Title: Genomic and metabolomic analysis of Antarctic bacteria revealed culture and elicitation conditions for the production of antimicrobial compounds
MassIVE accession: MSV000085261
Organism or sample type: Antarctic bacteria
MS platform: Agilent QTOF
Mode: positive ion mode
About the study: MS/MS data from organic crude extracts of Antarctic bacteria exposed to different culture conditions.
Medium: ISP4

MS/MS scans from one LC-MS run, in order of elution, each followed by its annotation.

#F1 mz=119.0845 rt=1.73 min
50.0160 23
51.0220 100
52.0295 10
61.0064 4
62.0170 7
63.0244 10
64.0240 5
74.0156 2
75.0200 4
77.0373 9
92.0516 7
Ion formula C9H11+; adduct and structure open. Confidence 1.00.
Peak formulas, by exact mass: m/z 77.0373 C6H5+ loss of C3H6; m/z 51.0220 C4H3+ loss of C5H8

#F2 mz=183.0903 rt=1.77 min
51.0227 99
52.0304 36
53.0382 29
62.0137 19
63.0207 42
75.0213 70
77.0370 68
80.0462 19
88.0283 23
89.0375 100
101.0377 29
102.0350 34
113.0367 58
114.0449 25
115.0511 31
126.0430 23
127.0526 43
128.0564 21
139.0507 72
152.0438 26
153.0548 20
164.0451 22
Ion C12H11N2+, likely [M+H]+ of C12H10N2; structure open. Confidence 0.95.
Peak formulas, by exact mass: m/z 127.0526 C10H7+ loss of C2H4N2; m/z 113.0367 C9H5+ loss of C3H6N2; m/z 102.0350 C7H4N+ loss of C5H7N; m/z 101.0377 C8H5+ loss of C4H6N2; m/z 89.0375 C7H5+ loss of C5H6N2; m/z 77.0370 C6H5+; m/z 53.0382 C4H5+; m/z 51.0227 C4H3+
Structure candidates for C12H10N2 [M+H]+, most likely first: 5,10-dihydrophenazine, c1ccc2c(c1)Nc1ccccc1N2 7%; 9H-carbazol-3-amine, Nc1ccc2[nH]c3ccccc3c2c1 5%; other 88%

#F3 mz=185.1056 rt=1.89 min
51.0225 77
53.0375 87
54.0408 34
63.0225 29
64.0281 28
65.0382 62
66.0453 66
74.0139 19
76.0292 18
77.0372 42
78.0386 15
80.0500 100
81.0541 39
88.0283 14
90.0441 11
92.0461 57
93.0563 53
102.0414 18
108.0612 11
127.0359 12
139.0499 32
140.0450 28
Ion formula C12H13N2+; adduct and structure open. Confidence 1.00.
Peak formulas, by exact mass: m/z 80.0500 C5H6N+; m/z 77.0372 C6H5+; m/z 65.0382 C5H5+; m/z 63.0225 C5H3+; m/z 53.0375 C4H5+; m/z 51.0225 C4H3+

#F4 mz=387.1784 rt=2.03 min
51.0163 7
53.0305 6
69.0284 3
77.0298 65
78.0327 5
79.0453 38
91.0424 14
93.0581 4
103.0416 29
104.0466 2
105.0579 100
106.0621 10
No confident match or formula.

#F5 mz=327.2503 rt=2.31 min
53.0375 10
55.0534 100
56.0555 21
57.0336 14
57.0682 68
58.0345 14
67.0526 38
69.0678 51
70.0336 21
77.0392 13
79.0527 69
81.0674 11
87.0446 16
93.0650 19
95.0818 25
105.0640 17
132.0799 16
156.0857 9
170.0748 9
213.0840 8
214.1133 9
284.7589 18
Ion formula C19H35O4+; adduct and structure open. Confidence 0.91.
Peak formulas, by exact mass: m/z 87.0446 C4H7O2+; m/z 79.0527 C6H7+; m/z 77.0392 C6H5+; m/z 67.0526 C5H7+; m/z 57.0682 C4H9+; m/z 57.0336 C3H5O+; m/z 55.0534 C4H7+; m/z 53.0375 C4H5+

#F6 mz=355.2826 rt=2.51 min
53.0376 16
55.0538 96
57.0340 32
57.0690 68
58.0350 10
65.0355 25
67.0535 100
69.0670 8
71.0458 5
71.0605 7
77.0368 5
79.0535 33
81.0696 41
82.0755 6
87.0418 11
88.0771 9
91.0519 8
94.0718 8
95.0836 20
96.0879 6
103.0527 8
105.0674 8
Ion formula C21H39O4+; adduct and structure open. Confidence 1.00.
Peak formulas, by exact mass: m/z 103.0527 C8H7+; m/z 95.0836 C7H11+; m/z 81.0696 C6H9+; m/z 79.0535 C6H7+; m/z 77.0368 C6H5+; m/z 67.0535 C5H7+; m/z 57.0690 C4H9+; m/z 57.0340 C3H5O+; m/z 55.0538 C4H7+; m/z 53.0376 C4H5+

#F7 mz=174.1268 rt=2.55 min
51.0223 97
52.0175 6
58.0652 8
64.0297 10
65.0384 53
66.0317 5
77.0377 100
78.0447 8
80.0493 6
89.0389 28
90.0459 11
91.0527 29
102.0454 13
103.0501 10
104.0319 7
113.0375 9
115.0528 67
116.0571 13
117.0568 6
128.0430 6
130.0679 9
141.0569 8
Ion formula C12H16N+; adduct and structure open. Confidence 1.00.
Peak formulas, by exact mass: m/z 115.0528 C9H7+ loss of C3H9N; m/z 91.0527 C7H7+ loss of C5H9N; m/z 89.0389 C7H5+ loss of C5H11N; m/z 80.0493 C5H6N+ loss of C7H10; m/z 77.0377 C6H5+ loss of C6H11N; m/z 65.0384 C5H5+; m/z 58.0652 C3H8N+; m/z 52.0175 C3H2N+; m/z 51.0223 C4H3+

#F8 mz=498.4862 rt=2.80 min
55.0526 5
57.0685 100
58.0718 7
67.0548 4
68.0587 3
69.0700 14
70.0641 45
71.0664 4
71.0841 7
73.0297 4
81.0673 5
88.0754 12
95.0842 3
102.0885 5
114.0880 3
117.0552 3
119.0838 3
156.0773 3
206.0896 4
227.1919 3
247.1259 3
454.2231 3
Ion formula C31H64NO3+; adduct and structure open. Confidence 0.93.
Peak formulas, by exact mass: m/z 71.0841 C5H11+; m/z 69.0700 C5H9+; m/z 67.0548 C5H7+; m/z 57.0685 C4H9+; m/z 55.0526 C4H7+

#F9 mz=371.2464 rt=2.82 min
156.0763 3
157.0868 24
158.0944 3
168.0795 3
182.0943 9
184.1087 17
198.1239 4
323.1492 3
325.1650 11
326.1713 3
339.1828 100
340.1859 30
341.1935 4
No annotation.

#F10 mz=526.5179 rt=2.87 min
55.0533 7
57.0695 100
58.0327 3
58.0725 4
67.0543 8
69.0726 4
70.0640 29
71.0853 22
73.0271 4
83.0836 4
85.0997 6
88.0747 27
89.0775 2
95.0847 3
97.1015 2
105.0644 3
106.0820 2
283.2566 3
Ion formula C33H68NO3+; adduct and structure open. Confidence 0.96.
Peak formulas, by exact mass: m/z 85.0997 C6H13+; m/z 73.0271 C3H5O2+; m/z 71.0853 C5H11+; m/z 67.0543 C5H7+; m/z 57.0695 C4H9+; m/z 55.0533 C4H7+

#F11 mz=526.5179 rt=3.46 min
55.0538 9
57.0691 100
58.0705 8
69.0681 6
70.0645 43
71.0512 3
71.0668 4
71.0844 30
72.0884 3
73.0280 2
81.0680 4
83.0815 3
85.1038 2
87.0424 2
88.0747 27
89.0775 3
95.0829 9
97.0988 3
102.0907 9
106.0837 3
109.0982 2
Ion formula C33H68NO3+; adduct and structure open. Confidence 0.96.
Peak formulas, by exact mass: m/z 71.0844 C5H11+; m/z 69.0681 C5H9+; m/z 57.0691 C4H9+; m/z 55.0538 C4H7+
